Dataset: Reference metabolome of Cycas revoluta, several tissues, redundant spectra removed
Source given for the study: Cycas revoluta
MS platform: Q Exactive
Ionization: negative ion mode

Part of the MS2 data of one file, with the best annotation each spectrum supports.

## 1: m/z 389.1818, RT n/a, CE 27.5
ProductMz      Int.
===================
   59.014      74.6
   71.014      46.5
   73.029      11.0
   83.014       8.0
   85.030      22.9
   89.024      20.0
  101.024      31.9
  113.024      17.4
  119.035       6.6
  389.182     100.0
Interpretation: Ion C18H29O9-, likely [M-H]- of C18H30O9; structure open. Estimated probability 0.97.
Assigned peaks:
- 59.014 C2H3O2-
- 71.014 C3H3O2-
- 73.029 C3H5O2-
- 83.014 C4H3O2-
- 85.030 C4H5O2-
- 89.024 C3H5O3-
- 101.024 C4H5O3-
- 113.024 C5H5O3-
- 119.035 C4H7O4-
- 389.182 precursor

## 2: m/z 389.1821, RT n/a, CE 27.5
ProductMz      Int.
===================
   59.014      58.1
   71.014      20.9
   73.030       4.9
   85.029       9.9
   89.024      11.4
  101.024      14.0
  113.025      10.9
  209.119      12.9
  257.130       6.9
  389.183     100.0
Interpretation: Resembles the [M-H]- spectrum of a known compound (CC(CCC1C(C(=O)O)=CC(=O)CC1(C)C)OC1OC(CO)C(O)C(O)C1O, m/z 401.1817); the precursor differs by -C. So [M-H]- of C18H30O9. The formula is firmer than the structure.
Assigned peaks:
- 59.014 C2H3O2-
- 71.014 C3H3O2-
- 73.030 C3H5O2-
- 85.029 C4H5O2-
- 89.024 C3H5O3-
- 101.024 C4H5O3-
- 113.025 C5H5O3-
- 209.119 C12H17O3-
- 389.183 precursor

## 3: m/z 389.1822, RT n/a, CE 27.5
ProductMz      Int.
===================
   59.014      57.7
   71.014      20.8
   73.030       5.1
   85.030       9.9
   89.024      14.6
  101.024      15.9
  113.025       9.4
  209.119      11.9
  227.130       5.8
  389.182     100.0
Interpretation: Ion C18H29O9-, likely [M-H]- of C18H30O9; structure open. Class: Fatty Acyls. Estimated probability 0.97.
Assigned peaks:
- 59.014 C2H3O2-
- 71.014 C3H3O2-
- 73.030 C3H5O2-
- 85.030 C4H5O2-
- 89.024 C3H5O3-
- 101.024 C4H5O3-
- 113.025 C5H5O3-
- 209.119 C12H17O3-
- 227.130 C12H19O4-
- 389.182 precursor

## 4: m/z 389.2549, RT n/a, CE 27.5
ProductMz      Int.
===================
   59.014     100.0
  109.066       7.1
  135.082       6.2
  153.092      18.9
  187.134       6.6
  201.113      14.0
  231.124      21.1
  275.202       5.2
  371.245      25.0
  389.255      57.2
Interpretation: Ion C20H37O7-, likely [M-H]- of C20H38O7; structure open. Class: Fatty Acyls. Estimated probability 0.97.
Assigned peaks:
- 59.014 C2H3O2-
- 109.066 C7H9O-
- 135.082 C9H11O-
- 153.092 C9H13O2-
- 187.134 C10H19O3-
- 201.113 C10H17O4-
- 231.124 C11H19O5-
- 275.202 C18H27O2-
- 371.245 C20H35O6-
- 389.255 precursor

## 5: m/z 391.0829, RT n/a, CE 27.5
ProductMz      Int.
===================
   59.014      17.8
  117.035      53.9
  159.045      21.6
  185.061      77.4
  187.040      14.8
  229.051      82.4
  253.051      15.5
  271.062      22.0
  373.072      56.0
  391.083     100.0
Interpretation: Ion C22H15O7-, likely [M-H]- of C22H16O7; structure open. Estimated probability 0.98.
Assigned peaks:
- 59.014 C2H3O2-
- 117.035 C8H5O-
- 159.045 C10H7O2-
- 185.061 C12H9O2-
- 187.040 C11H7O3-
- 229.051 C13H9O4-
- 253.051 C15H9O4-
- 271.062 C15H11O5-
- 373.072 C22H13O6-
- 391.083 precursor
Structure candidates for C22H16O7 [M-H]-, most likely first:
- O=c1cc(-c2ccc(O)cc2)oc2c(C(O)c3ccc(O)cc3)c(O)cc(O)c12 (in silico) (0.19)
- other (0.81)
